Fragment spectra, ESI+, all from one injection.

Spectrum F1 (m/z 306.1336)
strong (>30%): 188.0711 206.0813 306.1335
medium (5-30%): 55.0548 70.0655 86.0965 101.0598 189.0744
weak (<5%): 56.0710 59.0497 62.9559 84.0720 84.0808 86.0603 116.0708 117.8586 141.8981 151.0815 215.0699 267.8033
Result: Ion formula probably C16H20NO5+. Elutes at 1.4 min.
Fragment ions: 55.0548 C4H7+; 59.0497 C3H7O+; 70.0655 C4H8N+; 84.0808 C5H10N+; 86.0603 C4H8NO+; 86.0965 C5H12N+; 101.0598 C5H9O2+; 116.0708 C5H10NO2+; 188.0711 C11H10NO2+; 206.0813 C11H12NO3+; 215.0699 C13H11O3+ loss of C3H9NO2; 306.1335 precursor

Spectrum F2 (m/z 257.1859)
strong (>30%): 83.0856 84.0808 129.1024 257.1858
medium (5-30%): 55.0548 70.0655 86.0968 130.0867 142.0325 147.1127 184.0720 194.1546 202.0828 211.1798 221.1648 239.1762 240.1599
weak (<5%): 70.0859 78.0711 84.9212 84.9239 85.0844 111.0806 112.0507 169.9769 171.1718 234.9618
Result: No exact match. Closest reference: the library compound, CCCC=CC(=O)NC(CCCCN)C(=O)O ([M+H]+ 243.1703), shifted by +14.0157 (+CH2). That gives C13H24N2O3 ([M+H]+). Reads as one more CH2 (methylated form or homolog). The scaffold is a hypothesis. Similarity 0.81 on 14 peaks. Elutes at 1.6 min.
Fragment ions: 55.0548 C4H7+; 70.0655 C4H8N+; 83.0856 C6H11+; 84.0808 C5H10N+; 86.0968 C5H12N+; 111.0806 C7H11O+; 129.1024 C6H13N2O+; 130.0867 C6H12NO2+; 147.1127 C6H15N2O2+; 194.1546 C12H20NO+ loss of CH5NO2; 211.1798 C12H23N2O+ loss of CH2O2; 221.1648 C13H21N2O+ loss of 2 H2O; 239.1762 C13H23N2O2+ loss of H2O; 240.1599 C13H22NO3+ loss of NH3; 257.1858 precursor

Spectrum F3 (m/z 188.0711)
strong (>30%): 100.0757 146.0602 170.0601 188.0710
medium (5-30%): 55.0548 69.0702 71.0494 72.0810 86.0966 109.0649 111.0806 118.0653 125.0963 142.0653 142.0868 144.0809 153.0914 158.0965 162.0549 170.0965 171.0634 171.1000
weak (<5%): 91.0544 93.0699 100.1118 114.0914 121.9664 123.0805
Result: Ion formula C11H10NO2+; adduct and structure open. Possibly formed in the source. Elutes at 2.0 min.
Fragment ions: 91.0544 C7H7+ loss of C4H3NO2; 118.0653 C8H8N+ loss of C3H2O2; 142.0653 C10H8N+ loss of CH2O2; 144.0809 C10H10N+ loss of CO2; 146.0602 C9H8NO+ loss of C2H2O; 162.0549 C9H8NO2+ loss of C2H2; 170.0601 C11H8NO+ loss of H2O; 188.0710 precursor

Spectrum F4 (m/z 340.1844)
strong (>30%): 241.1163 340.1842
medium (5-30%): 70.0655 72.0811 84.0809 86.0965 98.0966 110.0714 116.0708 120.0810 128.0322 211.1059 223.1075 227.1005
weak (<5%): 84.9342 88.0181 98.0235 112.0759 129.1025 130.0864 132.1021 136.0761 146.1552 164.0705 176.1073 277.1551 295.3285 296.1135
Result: Likely formula C14H27N3O5 ([M+Na]+, ion C14H27N3NaO5+). Elutes at 2.1 min.
Fragment ions: 70.0655 C4H8N+; 72.0811 C4H10N+; 84.0809 C5H10N+; 86.0965 C5H12N+; 98.0235 C4H4NO2+; 98.0966 C6H12N+; 110.0714 C5H8N3+; 112.0759 C6H10NO+; 116.0708 C5H10NO2+; 120.0810 C8H10N+; 128.0322 C3H7NNaO3+; 129.1025 C6H13N2O+; 130.0864 C6H12NO2+; 132.1021 C6H14NO2+; 136.0761 C8H10NO+; 164.0705 C9H10NO2+; 176.1073 C11H14NO+; 211.1059 C8H16N2NaO3+; 223.1075 C11H15N2O3+; 227.1005 C8H16N2NaO4+; 241.1163 C9H18N2NaO4+ loss of C5H9NO; 340.1842 precursor

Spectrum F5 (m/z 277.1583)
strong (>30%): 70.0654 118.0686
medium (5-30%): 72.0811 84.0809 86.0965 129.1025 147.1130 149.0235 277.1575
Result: Likely formula C12H24N2O3S ([M+H]+, ion C12H25N2O3S+). Class: Carboxylic acids and derivatives. Elutes at 2.1 min.
Fragment ions: 70.0654 C4H8N+; 72.0811 C4H10N+; 84.0809 C5H10N+; 86.0965 C5H12N+; 118.0686 C5H12NS+; 129.1025 C6H13N2O+; 147.1130 C6H15N2O2+; 277.1575 precursor

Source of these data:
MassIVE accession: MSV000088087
